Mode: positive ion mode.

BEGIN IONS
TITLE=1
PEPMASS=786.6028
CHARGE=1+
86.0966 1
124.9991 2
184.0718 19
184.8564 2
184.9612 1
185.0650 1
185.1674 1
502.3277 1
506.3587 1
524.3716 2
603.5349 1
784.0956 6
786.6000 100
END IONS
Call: [M+H]+ of PC 36:2, C44H84NO8P (rule-based lipid annotation). Retention 417 s.

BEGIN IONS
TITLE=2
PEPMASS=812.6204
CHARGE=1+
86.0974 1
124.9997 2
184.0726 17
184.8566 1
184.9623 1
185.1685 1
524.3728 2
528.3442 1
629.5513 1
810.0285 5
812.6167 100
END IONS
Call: PC 38:3, C46H86NO8P, [M+H]+; phosphatidylcholine by its class-specific fragments. Retention 424 s.

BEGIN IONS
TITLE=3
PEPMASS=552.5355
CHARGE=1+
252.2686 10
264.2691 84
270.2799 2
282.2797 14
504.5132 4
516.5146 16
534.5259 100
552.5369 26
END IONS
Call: Level 3: Cer 18:1;O2/17:0 | C35H69NO3 | [M+H]+. Double-bond positions are not determined. Retention 428 s.

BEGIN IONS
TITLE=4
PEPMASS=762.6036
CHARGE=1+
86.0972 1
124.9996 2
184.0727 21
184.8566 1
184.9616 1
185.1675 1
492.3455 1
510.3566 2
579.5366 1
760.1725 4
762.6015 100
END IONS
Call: Level 3: PC 34:0 | C42H84NO8P | [M+H]+. Only the total of carbons and double bonds is known. Retention 429 s.

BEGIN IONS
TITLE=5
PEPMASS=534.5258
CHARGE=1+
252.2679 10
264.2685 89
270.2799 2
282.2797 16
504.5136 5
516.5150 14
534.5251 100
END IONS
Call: Main product ions: 516.5150 C35H66NO+, 282.2797 C18H36NO+, 264.2685 C18H34N+. The ion is C35H68NO2+. Likely class: Sphingolipids. (p = 1.00). Retention 431 s.

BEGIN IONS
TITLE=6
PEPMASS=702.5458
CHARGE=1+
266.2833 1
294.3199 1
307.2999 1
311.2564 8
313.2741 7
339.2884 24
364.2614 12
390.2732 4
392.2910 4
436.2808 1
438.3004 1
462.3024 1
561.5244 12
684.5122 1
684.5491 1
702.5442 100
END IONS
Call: C39H77NO7P+; most likely C39H76NO7P as [M+H]+. No structure assigned. Likely class: Glycerophospholipids. (p = 0.99). Retention 433 s.

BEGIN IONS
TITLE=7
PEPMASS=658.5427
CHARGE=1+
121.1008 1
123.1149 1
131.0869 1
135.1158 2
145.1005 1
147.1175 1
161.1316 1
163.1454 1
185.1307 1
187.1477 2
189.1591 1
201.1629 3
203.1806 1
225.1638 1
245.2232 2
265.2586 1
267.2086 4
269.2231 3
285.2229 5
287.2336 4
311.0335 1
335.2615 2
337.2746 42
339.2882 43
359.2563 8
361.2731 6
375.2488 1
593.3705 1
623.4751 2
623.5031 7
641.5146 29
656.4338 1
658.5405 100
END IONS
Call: Lipid: DG 38:6 (C41H68O5, [M+NH4]+). Only the total of carbons and double bonds is known. Retention 438 s.

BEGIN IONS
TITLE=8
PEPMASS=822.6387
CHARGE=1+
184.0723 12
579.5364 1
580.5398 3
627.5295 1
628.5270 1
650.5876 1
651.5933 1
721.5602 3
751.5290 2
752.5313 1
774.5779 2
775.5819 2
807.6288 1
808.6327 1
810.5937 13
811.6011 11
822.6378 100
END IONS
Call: Level 3: PC O-40:5 | C48H88NO7P | [M+H]+. Retention 440 s.

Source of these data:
Organism: Mus musculus
Material: plasma
Strain: C57BL/6
Time: 24 weeks of age
Treatment: control diet
Title: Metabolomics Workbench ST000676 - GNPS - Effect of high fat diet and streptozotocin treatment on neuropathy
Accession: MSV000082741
